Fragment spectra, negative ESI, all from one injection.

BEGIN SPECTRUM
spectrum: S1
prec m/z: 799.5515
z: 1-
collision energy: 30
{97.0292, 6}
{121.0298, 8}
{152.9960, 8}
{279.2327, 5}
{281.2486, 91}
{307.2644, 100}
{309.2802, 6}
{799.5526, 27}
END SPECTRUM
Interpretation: Level 3: PG 18:1_20:2 | C44H81O10P | [M-H]-. Chain lengths come from the fragments; sn-positions and double-bond positions are open. Retention time: 765 s.
Peaks: m/z 97.0292 C5H5O2- | m/z 121.0298 C7H5O2- | m/z 152.9960 C3H6O5P- | m/z 279.2327 C18H31O2- | m/z 281.2486 C18H33O2- | m/z 307.2644 C20H35O2- | m/z 309.2802 C20H37O2- | m/z 799.5526 precursor

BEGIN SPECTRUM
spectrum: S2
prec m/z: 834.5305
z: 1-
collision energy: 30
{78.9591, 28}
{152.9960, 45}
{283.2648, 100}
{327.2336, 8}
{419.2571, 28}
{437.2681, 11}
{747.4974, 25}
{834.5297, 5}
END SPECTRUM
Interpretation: Head-group and chain ions give phosphatidylserine: PS 18:0_22:6, C46H78NO10P, [M-H]-. Retention time: 774 s.
Peaks: m/z 78.9591 O3P- | m/z 152.9960 C3H6O5P- | m/z 283.2648 C18H35O2- | m/z 327.2336 C22H31O2- | m/z 747.4974 C43H72O8P- loss of C3H5NO2 | m/z 834.5297 precursor

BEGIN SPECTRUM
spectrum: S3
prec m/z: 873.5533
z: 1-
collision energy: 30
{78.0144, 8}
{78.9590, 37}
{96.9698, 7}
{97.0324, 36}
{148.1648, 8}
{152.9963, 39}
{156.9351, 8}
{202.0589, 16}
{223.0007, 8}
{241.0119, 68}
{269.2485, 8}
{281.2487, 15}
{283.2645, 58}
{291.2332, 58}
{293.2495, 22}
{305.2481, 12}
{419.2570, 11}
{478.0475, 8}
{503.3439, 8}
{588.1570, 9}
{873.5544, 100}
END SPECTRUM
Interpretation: Lipid: PI 18:0_19:3 (C46H83O13P, [M-H]-). Chain lengths come from the fragments; sn-positions and double-bond positions are open. Retention time: 774 s.
Peaks: m/z 78.9590 O3P- | m/z 96.9698 H2O4P- | m/z 152.9963 C3H6O5P- | m/z 223.0007 C6H8O7P- | m/z 241.0119 C6H10O8P- | m/z 269.2485 C17H33O2- | m/z 281.2487 C18H33O2- | m/z 283.2645 C18H35O2- | m/z 291.2332 C19H31O2- | m/z 293.2495 C19H33O2- | m/z 305.2481 C20H33O2- | m/z 873.5544 precursor

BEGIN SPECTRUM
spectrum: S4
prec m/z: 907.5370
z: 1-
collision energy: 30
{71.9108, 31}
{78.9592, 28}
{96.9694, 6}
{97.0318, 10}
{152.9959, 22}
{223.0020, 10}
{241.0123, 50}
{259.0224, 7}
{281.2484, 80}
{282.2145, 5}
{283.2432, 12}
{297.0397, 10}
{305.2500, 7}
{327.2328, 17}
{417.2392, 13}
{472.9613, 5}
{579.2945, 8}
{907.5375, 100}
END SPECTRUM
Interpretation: Lipid: PI 18:1_22:6 (C49H81O13P, [M-H]-). Chain lengths come from the fragments; sn-positions and double-bond positions are open. Retention time: 749 s.
Peaks: m/z 78.9592 O3P- | m/z 96.9694 H2O4P- | m/z 152.9959 C3H6O5P- | m/z 223.0020 C6H8O7P- | m/z 241.0123 C6H10O8P- | m/z 259.0224 C6H12O9P- | m/z 281.2484 C18H33O2- | m/z 283.2432 C21H31- | m/z 305.2500 C20H33O2- | m/z 417.2392 C21H38O6P- | m/z 579.2945 C27H48O11P- | m/z 907.5375 precursor

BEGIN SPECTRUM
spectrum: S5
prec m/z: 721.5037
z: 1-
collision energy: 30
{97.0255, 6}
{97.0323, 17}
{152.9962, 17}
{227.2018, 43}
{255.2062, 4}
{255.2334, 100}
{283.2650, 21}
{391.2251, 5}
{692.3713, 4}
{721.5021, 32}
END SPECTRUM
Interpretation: [M-H]- of PG 16:0_16:0, C38H75O10P (rule-based lipid annotation). Retention time: 764 s.
Peaks: m/z 152.9962 C3H6O5P- | m/z 227.2018 C14H27O2- | m/z 255.2334 C16H31O2- | m/z 283.2650 C18H35O2- | m/z 391.2251 C19H36O6P- | m/z 721.5021 precursor

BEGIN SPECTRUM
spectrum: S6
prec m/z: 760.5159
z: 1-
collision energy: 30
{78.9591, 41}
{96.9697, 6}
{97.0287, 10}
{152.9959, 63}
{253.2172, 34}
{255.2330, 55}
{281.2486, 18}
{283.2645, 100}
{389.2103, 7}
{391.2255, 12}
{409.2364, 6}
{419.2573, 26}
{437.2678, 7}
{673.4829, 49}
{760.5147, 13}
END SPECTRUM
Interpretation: Level 3: PS 34:1 | C40H76NO10P | [M-H]-. Retention time: 775 s.
Peaks: m/z 78.9591 O3P- | m/z 96.9697 H2O4P- | m/z 97.0287 C5H5O2- | m/z 152.9959 C3H6O5P- | m/z 253.2172 C16H29O2- | m/z 255.2330 C16H31O2- | m/z 281.2486 C18H33O2- | m/z 283.2645 C18H35O2- | m/z 419.2573 C21H40O6P- | m/z 437.2678 C21H42O7P- | m/z 673.4829 C37H70O8P- loss of C3H5NO2 | m/z 760.5147 precursor

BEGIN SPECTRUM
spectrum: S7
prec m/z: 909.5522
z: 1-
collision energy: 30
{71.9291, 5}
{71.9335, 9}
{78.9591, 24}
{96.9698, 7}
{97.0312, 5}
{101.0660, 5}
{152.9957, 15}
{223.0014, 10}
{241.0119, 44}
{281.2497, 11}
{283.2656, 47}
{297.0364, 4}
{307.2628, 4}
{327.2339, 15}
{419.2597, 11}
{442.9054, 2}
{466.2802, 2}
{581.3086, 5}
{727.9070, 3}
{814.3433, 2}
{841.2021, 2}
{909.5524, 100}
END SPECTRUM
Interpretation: Head-group and chain ions give phosphatidylinositol: PI 18:0_22:6, C49H83O13P, [M-H]-. Chain lengths come from the fragments; sn-positions and double-bond positions are open. Retention time: 771 s.
Peaks: m/z 78.9591 O3P- | m/z 96.9698 H2O4P- | m/z 152.9957 C3H6O5P- | m/z 223.0014 C6H8O7P- | m/z 241.0119 C6H10O8P- | m/z 281.2497 C18H33O2- | m/z 283.2656 C18H35O2- | m/z 307.2628 C20H35O2- | m/z 327.2339 C22H31O2- | m/z 581.3086 C27H50O11P- | m/z 909.5524 precursor

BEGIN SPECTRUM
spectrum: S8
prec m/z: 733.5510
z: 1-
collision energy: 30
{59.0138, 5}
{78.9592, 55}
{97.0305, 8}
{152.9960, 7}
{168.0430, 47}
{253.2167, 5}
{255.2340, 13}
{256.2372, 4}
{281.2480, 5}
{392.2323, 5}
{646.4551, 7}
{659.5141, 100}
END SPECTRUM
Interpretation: Lipid SM 32:1;O2 (C37H75N2O6P, [M+CH3COO]-); chains and positions are not fixed. Retention time: 750 s.
Peaks: m/z 59.0138 C2H3O2- | m/z 78.9592 O3P- | m/z 97.0305 C5H5O2- | m/z 152.9960 C3H6O5P- | m/z 168.0430 C4H11NO4P- | m/z 253.2167 C16H29O2- | m/z 255.2340 C16H31O2- | m/z 281.2480 C18H33O2- | m/z 659.5141 C36H72N2O6P- loss of C3H6O2

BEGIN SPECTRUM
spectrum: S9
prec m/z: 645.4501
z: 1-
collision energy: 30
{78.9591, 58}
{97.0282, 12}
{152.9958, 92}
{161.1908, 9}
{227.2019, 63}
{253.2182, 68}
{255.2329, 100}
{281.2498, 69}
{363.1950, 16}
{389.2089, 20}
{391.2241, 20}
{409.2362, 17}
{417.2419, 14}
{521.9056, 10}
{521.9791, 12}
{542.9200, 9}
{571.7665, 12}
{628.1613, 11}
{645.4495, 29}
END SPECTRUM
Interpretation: phosphatidic acid; PA 32:1; C35H67O8P; [M-H]-. Sum composition; the individual chains are not resolved. Retention time: 760 s.
Peaks: m/z 78.9591 O3P- | m/z 152.9958 C3H6O5P- | m/z 227.2019 C14H27O2- | m/z 253.2182 C16H29O2- | m/z 255.2329 C16H31O2- | m/z 281.2498 C18H33O2- | m/z 363.1950 C17H32O6P- | m/z 389.2089 C19H34O6P- | m/z 391.2241 C19H36O6P- | m/z 409.2362 C19H38O7P- | m/z 417.2419 C21H38O6P- | m/z 645.4495 precursor

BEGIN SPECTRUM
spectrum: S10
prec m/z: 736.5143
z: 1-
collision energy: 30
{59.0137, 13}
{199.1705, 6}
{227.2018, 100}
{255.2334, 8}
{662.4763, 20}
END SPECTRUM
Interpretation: Fragments are those of a phosphatidylcholine. Mass fits PC 14:0_14:0, C36H72NO8P, as [M+CH3COO]-. The spectrum gives chain length, not branching or attachment site. Retention time: 763 s.
Peaks: m/z 59.0137 C2H3O2- | m/z 199.1705 C12H23O2- | m/z 227.2018 C14H27O2- | m/z 255.2334 C16H31O2- | m/z 662.4763 C35H69NO8P- loss of C3H6O2

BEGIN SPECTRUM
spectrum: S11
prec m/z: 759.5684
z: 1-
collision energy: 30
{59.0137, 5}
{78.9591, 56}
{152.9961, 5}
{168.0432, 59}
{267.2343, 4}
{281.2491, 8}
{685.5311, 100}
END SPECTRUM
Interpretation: C41H80N2O8P-; most likely C39H77N2O6P as [M+CH3COO]-. No structure assigned. Likely class: Sphingolipids. Retention time: 759 s.
Peaks: m/z 59.0137 C2H3O2- | m/z 78.9591 O3P- | m/z 152.9961 C3H6O5P- | m/z 168.0432 C4H11NO4P- | m/z 267.2343 C17H31O2- | m/z 281.2491 C18H33O2- | m/z 685.5311 C38H74N2O6P- loss of C3H6O2

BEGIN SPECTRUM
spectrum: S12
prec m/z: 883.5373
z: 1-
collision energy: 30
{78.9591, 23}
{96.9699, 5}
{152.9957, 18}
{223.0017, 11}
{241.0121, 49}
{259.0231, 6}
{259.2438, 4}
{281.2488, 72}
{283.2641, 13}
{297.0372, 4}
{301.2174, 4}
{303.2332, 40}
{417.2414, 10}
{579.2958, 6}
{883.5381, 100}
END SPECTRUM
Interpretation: PI 18:1_20:4, C47H81O13P, [M-H]-; phosphatidylinositol by its class-specific fragments. Retention time: 758 s.
Peaks: m/z 78.9591 O3P- | m/z 96.9699 H2O4P- | m/z 152.9957 C3H6O5P- | m/z 223.0017 C6H8O7P- | m/z 241.0121 C6H10O8P- | m/z 259.2438 C19H31- | m/z 281.2488 C18H33O2- | m/z 283.2641 C18H35O2- | m/z 297.0372 C9H14O9P- | m/z 301.2174 C20H29O2- | m/z 303.2332 C20H31O2- | m/z 579.2958 C27H48O11P- | m/z 883.5381 precursor

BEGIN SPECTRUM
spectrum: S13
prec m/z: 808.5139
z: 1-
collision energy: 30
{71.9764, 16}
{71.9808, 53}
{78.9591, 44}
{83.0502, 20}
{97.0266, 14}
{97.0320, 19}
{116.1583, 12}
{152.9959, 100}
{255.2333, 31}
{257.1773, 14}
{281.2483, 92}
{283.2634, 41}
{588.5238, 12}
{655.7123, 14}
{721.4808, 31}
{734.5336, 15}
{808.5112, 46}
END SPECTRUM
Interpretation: Lipid PS 36:2 (C42H78NO10P, [M+Na-2H]-); chains and positions are not fixed. Another ion of the same compound would help confirm this. Retention time: 773 s.
Peaks: m/z 78.9591 O3P- | m/z 83.0502 C5H7O- | m/z 97.0266 C3H6NaO2- | m/z 255.2333 C16H31O2- | m/z 257.1773 C14H25O4- | m/z 283.2634 C18H35O2- | m/z 808.5112 precursor

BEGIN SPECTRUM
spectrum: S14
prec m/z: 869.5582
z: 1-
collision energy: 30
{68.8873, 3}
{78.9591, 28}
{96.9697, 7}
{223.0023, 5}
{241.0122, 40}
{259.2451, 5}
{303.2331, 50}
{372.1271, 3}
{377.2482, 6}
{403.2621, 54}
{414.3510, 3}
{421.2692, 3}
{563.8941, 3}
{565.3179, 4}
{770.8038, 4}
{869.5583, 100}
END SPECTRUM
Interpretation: Ion formula C47H82O12P-; adduct and structure open. Likely class: Glycerophospholipids. Retention time: 763 s.
Peaks: m/z 78.9591 O3P- | m/z 96.9697 H2O4P- | m/z 241.0122 C6H10O8P- | m/z 259.2451 C19H31- | m/z 303.2331 C20H31O2- | m/z 565.3179 C27H50O10P- | m/z 869.5583 precursor

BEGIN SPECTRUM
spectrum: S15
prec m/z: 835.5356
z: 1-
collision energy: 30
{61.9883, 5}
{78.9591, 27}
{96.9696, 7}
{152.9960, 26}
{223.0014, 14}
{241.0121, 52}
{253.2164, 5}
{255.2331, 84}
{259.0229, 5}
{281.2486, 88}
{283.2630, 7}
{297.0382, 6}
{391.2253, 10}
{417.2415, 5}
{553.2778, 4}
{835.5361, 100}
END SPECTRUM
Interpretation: Fragments are those of a phosphatidylinositol. Mass fits PI 16:0_18:1, C43H81O13P, as [M-H]-. Double-bond positions are not determined. Retention time: 761 s.
Peaks: m/z 78.9591 O3P- | m/z 96.9696 H2O4P- | m/z 152.9960 C3H6O5P- | m/z 223.0014 C6H8O7P- | m/z 241.0121 C6H10O8P- | m/z 253.2164 C16H29O2- | m/z 255.2331 C16H31O2- | m/z 259.0229 C6H12O9P- | m/z 281.2486 C18H33O2- | m/z 283.2630 C18H35O2- | m/z 297.0382 C9H14O9P- | m/z 553.2778 C25H46O11P- | m/z 835.5361 precursor

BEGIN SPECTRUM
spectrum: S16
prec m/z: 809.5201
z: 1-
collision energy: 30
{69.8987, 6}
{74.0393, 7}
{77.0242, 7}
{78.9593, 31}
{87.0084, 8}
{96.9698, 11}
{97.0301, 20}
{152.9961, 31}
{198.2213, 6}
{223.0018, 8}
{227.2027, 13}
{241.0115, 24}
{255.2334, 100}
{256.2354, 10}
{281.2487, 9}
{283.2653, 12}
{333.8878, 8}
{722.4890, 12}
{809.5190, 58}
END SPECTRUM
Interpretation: Fragments are those of a phosphatidylinositol. Mass fits PI 16:0_16:0, C41H79O13P, as [M-H]-. Branching and the place of the chain on the backbone are not determined. Retention time: 756 s.
Peaks: m/z 77.0242 C2H5O3- | m/z 78.9593 O3P- | m/z 87.0084 C3H3O3- | m/z 96.9698 H2O4P- | m/z 97.0301 C5H5O2- | m/z 152.9961 C3H6O5P- | m/z 223.0018 C6H8O7P- | m/z 227.2027 C14H27O2- | m/z 241.0115 C6H10O8P- | m/z 255.2334 C16H31O2- | m/z 281.2487 C18H33O2- | m/z 283.2653 C18H35O2- | m/z 809.5190 precursor

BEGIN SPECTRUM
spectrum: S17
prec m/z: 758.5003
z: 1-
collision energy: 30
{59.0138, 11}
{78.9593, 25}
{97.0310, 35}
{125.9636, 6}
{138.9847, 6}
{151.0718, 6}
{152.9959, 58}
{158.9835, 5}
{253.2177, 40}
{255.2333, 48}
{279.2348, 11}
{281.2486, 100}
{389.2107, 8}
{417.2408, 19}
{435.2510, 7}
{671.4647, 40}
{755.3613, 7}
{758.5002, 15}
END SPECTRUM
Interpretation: phosphatidylserine; PS 16:1_18:1; C40H74NO10P; [M-H]-. Retention time: 748 s.
Peaks: m/z 59.0138 C2H3O2- | m/z 78.9593 O3P- | m/z 152.9959 C3H6O5P- | m/z 253.2177 C16H29O2- | m/z 255.2333 C16H31O2- | m/z 279.2348 C18H31O2- | m/z 281.2486 C18H33O2- | m/z 417.2408 C21H38O6P- | m/z 435.2510 C21H40O7P- | m/z 671.4647 C37H68O8P- loss of C3H5NO2 | m/z 758.5002 precursor

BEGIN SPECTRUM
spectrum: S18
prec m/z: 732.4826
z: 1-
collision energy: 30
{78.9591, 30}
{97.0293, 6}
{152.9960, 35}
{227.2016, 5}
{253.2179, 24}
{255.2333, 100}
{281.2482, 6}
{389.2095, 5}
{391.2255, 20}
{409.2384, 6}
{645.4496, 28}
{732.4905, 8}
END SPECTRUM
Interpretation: Level 3: PS 16:0_16:1 | C38H72NO10P | [M-H]-. Retention time: 741 s.
Peaks: m/z 78.9591 O3P- | m/z 97.0293 C5H5O2- | m/z 152.9960 C3H6O5P- | m/z 227.2016 C14H27O2- | m/z 253.2179 C16H29O2- | m/z 255.2333 C16H31O2- | m/z 281.2482 C18H33O2- | m/z 645.4496 C35H66O8P- loss of C3H5NO2 | m/z 732.4905 precursor

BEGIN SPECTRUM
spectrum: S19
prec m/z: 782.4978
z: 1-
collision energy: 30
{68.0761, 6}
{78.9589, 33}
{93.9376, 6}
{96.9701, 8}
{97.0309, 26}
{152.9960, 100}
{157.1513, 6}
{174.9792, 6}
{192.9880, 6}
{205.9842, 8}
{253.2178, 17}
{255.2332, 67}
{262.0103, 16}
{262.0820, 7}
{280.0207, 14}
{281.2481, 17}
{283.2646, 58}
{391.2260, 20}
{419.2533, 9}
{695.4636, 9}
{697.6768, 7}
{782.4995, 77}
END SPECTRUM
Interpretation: Lipid PS 34:1 (C40H76NO10P, [M+Na-2H]-); chains and positions are not fixed. Another ion of the same compound would help confirm this. Retention time: 766 s.
Peaks: m/z 78.9589 O3P- | m/z 96.9701 H2O4P- | m/z 174.9792 C5H4O5P- | m/z 192.9880 C3H7NaO6P- | m/z 205.9842 C3H6NNaO6P- | m/z 253.2178 C16H29O2- | m/z 255.2332 C16H31O2- | m/z 262.0103 C6H10NNaO7P- | m/z 262.0820 C8H18NNaO5P- | m/z 280.0207 C6H12NNaO8P- | m/z 283.2646 C18H35O2- | m/z 782.4995 precursor

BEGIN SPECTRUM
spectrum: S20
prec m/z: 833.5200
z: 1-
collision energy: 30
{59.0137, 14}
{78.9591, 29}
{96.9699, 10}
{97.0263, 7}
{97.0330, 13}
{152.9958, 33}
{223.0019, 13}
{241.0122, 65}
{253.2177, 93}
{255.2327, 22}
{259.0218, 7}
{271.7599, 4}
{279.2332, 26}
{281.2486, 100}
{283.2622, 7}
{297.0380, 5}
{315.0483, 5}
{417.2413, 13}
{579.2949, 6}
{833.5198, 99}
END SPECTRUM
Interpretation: Level 3: PI 16:1_18:1 | C43H79O13P | [M-H]-. Chain lengths come from the fragments; sn-positions and double-bond positions are open. Retention time: 750 s.
Peaks: m/z 59.0137 C2H3O2- | m/z 78.9591 O3P- | m/z 96.9699 H2O4P- | m/z 152.9958 C3H6O5P- | m/z 223.0019 C6H8O7P- | m/z 241.0122 C6H10O8P- | m/z 253.2177 C16H29O2- | m/z 255.2327 C16H31O2- | m/z 259.0218 C6H12O9P- | m/z 279.2332 C18H31O2- | m/z 281.2486 C18H33O2- | m/z 297.0380 C9H14O9P- | m/z 315.0483 C9H16O10P- | m/z 579.2949 C27H48O11P- | m/z 833.5198 precursor

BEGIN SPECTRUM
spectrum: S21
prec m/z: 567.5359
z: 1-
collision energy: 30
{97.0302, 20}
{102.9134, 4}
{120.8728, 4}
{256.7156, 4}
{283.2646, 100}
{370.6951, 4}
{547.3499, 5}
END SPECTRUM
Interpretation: Ion formula C36H71O4-; adduct and structure open. Retention time: 742 s.
Peaks: m/z 97.0302 C5H5O2- | m/z 283.2646 C18H35O2-

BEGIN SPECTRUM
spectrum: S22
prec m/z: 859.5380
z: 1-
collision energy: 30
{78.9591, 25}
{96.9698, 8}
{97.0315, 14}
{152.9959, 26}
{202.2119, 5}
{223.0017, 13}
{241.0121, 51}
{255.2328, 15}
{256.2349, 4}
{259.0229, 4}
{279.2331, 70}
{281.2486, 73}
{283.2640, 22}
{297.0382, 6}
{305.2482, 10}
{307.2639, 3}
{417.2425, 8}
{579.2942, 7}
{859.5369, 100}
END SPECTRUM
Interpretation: Lipid: PI 18:1_18:2 (C45H81O13P, [M-H]-). Retention time: 754 s.
Peaks: m/z 78.9591 O3P- | m/z 96.9698 H2O4P- | m/z 152.9959 C3H6O5P- | m/z 223.0017 C6H8O7P- | m/z 241.0121 C6H10O8P- | m/z 255.2328 C16H31O2- | m/z 259.0229 C6H12O9P- | m/z 279.2331 C18H31O2- | m/z 281.2486 C18H33O2- | m/z 283.2640 C18H35O2- | m/z 297.0382 C9H14O9P- | m/z 305.2482 C20H33O2- | m/z 307.2639 C20H35O2- | m/z 579.2942 C27H48O11P- | m/z 859.5369 precursor

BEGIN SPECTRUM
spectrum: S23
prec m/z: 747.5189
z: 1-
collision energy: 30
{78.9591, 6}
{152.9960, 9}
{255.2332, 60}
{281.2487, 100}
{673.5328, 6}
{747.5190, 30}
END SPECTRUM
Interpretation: PG 16:0_18:1, C40H77O10P, [M-H]-; phosphatidylglycerol (or its isomer BMP) by its class-specific fragments. Retention time: 766 s.
Peaks: m/z 78.9591 O3P- | m/z 152.9960 C3H6O5P- | m/z 255.2332 C16H31O2- | m/z 281.2487 C18H33O2- | m/z 747.5190 precursor

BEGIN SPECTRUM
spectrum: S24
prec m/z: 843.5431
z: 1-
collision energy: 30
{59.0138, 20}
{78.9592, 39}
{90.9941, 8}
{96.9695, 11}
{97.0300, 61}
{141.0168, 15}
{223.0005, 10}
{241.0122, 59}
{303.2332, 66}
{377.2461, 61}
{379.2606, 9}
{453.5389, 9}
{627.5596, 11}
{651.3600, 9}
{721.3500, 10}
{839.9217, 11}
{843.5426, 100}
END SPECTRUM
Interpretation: Ion formula C45H80O12P-; adduct and structure open. Likely class: Glycerophospholipids. Retention time: 760 s.
Peaks: m/z 59.0138 C2H3O2- | m/z 78.9592 O3P- | m/z 96.9695 H2O4P- | m/z 97.0300 C5H5O2- | m/z 223.0005 C6H8O7P- | m/z 241.0122 C6H10O8P- | m/z 303.2332 C20H31O2- | m/z 379.2606 C19H40O5P- | m/z 843.5426 precursor

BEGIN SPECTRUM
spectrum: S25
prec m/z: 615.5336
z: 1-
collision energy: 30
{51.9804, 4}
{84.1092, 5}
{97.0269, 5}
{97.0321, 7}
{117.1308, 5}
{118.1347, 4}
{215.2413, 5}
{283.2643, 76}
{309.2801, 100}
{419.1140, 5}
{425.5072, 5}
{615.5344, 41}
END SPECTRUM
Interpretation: Ion formula C38H72NaO4-; adduct and structure open. Another ion of the same compound would help confirm this. Retention time: 741 s.
Peaks: m/z 97.0269 C3H6NaO2- | m/z 283.2643 C18H35O2- | m/z 309.2801 C20H37O2- | m/z 615.5344 precursor

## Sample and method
Source: Mus musculus
Instrument: Thermo Q Exactive Plus Orbitrap
Method: negative ionization, reversed phase lipidomics
Strain: N2A Piezo1 knockout cell line
Time: 48 hours after transfection
Material: Neuro2A cells
Run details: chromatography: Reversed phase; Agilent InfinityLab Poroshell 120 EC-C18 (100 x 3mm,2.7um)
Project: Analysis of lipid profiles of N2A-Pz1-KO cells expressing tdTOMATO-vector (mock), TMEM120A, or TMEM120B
